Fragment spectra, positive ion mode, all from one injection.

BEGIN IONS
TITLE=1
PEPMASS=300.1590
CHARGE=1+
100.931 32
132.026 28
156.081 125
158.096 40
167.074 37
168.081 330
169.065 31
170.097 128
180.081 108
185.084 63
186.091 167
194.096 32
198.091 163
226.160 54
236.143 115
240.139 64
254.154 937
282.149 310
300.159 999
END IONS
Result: Likely formula C18H21NO3 ([M+H]+, ion C18H22NO3+). Likely class: Carboxylic acids and derivatives. (p = 0.84). Observed at 12.8 min.
Peaks: 156.081 C11H10N+; 158.096 C11H12N+; 168.081 C12H10N+; 170.097 C12H12N+; 180.081 C13H10N+; 186.091 C12H12NO+; 198.091 C13H12NO+; 226.160 C16H20N+; 236.143 C17H18N+; 240.139 C16H18NO+; 254.154 C17H20NO+; 282.149 C18H20NO2+; 300.159 C18H22NO3+ (precursor)

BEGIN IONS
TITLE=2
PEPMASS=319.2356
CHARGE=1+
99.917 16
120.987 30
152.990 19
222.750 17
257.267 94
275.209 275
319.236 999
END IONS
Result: Composition C17H32N2NaO2+; not identified further. This ion alone may not settle the call. (p = 0.93). Observed at 13.0 min.
Peaks: 275.209 C15H28N2NaO+; 319.236 C17H32N2NaO2+ (precursor)

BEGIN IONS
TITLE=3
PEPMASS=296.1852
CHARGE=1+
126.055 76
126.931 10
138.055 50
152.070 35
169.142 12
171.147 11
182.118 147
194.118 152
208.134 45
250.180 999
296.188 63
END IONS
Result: Likely formula C16H25NO4 ([M+H]+, ion C16H26NO4+). Likely class: Carboxylic acids and derivatives. (p = 0.98). Observed at 14.4 min.
Peaks: 126.055 C6H8NO2+; 138.055 C7H8NO2+; 182.118 C10H16NO2+; 194.118 C11H16NO2+; 208.134 C12H18NO2+; 250.180 C15H24NO2+; 296.188 C16H26NO4+ (precursor)

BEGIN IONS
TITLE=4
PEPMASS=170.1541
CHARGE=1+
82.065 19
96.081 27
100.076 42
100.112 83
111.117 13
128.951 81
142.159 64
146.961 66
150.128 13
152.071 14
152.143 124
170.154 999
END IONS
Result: Composition C10H20NO+; not identified further. (p = 0.97). Observed at 11.1 min.
Peaks: 82.065 C5H8N+; 96.081 C6H10N+; 100.076 C5H10NO+; 100.112 C6H14N+; 111.117 C8H15+; 142.159 C9H20N+; 152.143 C10H18N+; 170.154 C10H20NO+ (precursor)

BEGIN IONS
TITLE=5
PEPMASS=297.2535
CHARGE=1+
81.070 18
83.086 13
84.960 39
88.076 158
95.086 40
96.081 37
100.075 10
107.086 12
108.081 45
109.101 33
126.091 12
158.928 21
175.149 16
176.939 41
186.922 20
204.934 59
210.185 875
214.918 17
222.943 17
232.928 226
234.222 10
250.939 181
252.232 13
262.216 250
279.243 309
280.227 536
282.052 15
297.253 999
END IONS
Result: Composition C17H33N2O2+; not identified further. (p = 0.95). Observed at 13.0 min.
Peaks: 88.076 C4H10NO+; 95.086 C7H11+; 96.081 C6H10N+; 108.081 C7H10N+; 210.185 C13H24NO+; 262.216 C17H28NO+; 279.243 C17H31N2O+; 280.227 C17H30NO2+; 297.253 C17H33N2O2+ (precursor)

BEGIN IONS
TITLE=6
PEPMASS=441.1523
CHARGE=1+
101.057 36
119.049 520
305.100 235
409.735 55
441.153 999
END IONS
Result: Composition C22H26NaO8+; not identified further. (p = 0.96). Observed at 11.4 min.
Peaks: 119.049 C8H7O+; 305.100 C14H18NaO6+; 441.153 C22H26NaO8+ (precursor)
Ranked candidates for C22H26O8 [M+Na]+: Cc1ccccc1C(=O)Oc1ccc(CCOC2OC(CO)C(O)C(O)C2O)cc1 (26%); Cc1ccc(C(=O)Oc2ccc(CCOC3OC(CO)C(O)C(O)C3O)cc2)cc1 (5%); none of these (69%)

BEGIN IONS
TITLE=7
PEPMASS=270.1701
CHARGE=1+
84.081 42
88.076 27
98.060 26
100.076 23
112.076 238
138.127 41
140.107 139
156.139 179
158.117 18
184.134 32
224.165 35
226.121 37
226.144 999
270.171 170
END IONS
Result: Likely formula C14H23NO4 ([M+H]+, ion C14H24NO4+). (p = 0.71). Observed at 11.9 min.
Peaks: 84.081 C5H10N+; 112.076 C6H10NO+; 138.127 C9H16N+; 140.107 C8H14NO+; 156.139 C9H18NO+; 226.144 C12H20NO3+; 270.171 C14H24NO4+ (precursor)

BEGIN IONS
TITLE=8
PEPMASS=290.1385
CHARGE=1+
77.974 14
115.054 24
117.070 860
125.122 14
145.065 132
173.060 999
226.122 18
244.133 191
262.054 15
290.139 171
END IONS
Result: Likely formula C16H19NO4 ([M+H]+, ion C16H20NO4+). Likely class: Carboxylic acids and derivatives. (p = 0.97). Observed at 12.4 min.
Peaks: 117.070 C9H9+; 145.065 C10H9O+; 173.060 C11H9O2+; 244.133 C15H18NO2+; 290.139 C16H20NO4+ (precursor)
Ranked candidates for C16H19NO4 [M+H]+: Cc1c(C(=O)NC(C(=O)O)C(C)C)oc2c(C)cccc12 (13%); Cc1cc2cc(C(=O)NC(C(=O)O)C(C)C)oc2cc1C (4%); CC(C)C(NC(=O)C1CCC(=O)c2ccccc21)C(=O)O (3%); none of these (80%)

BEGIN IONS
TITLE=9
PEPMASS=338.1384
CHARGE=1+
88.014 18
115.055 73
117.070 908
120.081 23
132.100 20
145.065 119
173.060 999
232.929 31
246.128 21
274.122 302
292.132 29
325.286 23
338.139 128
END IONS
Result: Composition C20H20NO4+; not identified further. (p = 1.00). Observed at 13.8 min.
Peaks: 115.055 C9H7+; 117.070 C9H9+; 145.065 C10H9O+; 173.060 C11H9O2+; 274.122 C19H16NO+; 338.139 C20H20NO4+ (precursor)

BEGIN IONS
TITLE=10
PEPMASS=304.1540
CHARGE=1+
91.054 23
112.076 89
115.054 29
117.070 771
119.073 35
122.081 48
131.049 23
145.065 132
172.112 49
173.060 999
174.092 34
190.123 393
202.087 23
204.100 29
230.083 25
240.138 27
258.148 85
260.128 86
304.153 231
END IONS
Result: Likely formula C17H21NO4 ([M+H]+, ion C17H22NO4+). Likely class: Carboxylic acids and derivatives. (p = 0.93). Observed at 13.4 min.
Peaks: 112.076 C6H10NO+; 117.070 C9H9+; 122.081 C4H12NO3+; 145.065 C10H9O+; 172.112 C12H14N+; 173.060 C11H9O2+; 190.123 C12H16NO+; 258.148 C16H20NO2+; 260.128 C15H18NO3+; 304.153 C17H22NO4+ (precursor)

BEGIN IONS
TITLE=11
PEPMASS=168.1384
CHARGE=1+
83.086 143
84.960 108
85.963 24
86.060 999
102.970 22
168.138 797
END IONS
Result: Likely formula C10H17NO ([M+H]+, ion C10H18NO+). (p = 0.96). Observed at 14.4 min.
Peaks: 83.086 C6H11+; 86.060 C4H8NO+; 168.138 C10H18NO+ (precursor)

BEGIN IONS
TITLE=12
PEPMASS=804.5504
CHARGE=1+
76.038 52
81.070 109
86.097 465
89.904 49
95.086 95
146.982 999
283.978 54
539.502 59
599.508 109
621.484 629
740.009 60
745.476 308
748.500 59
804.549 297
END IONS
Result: Likely formula C44H80NO8P ([M+Na]+, ion C44H80NNaO8P+). Likely class: Glycerophospholipids. (p = 0.96). Observed at 15.8 min.
Peaks: 81.070 C6H9+; 86.097 C5H12N+; 95.086 C7H11+; 146.982 C2H5NaO4P+; 539.502 C34H67O4+; 599.508 C42H65NO+•; 745.476 C41H71NaO8P+; 804.549 C44H80NNaO8P+ (precursor)

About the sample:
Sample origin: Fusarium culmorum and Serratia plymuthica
Instrument: Q-Exactive
Preparation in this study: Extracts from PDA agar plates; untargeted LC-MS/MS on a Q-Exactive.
Sample metadata: medium: PDA agar; treatment: co-culture interaction zone
Data set: Fusarium - Serratia Interaction
Keywords: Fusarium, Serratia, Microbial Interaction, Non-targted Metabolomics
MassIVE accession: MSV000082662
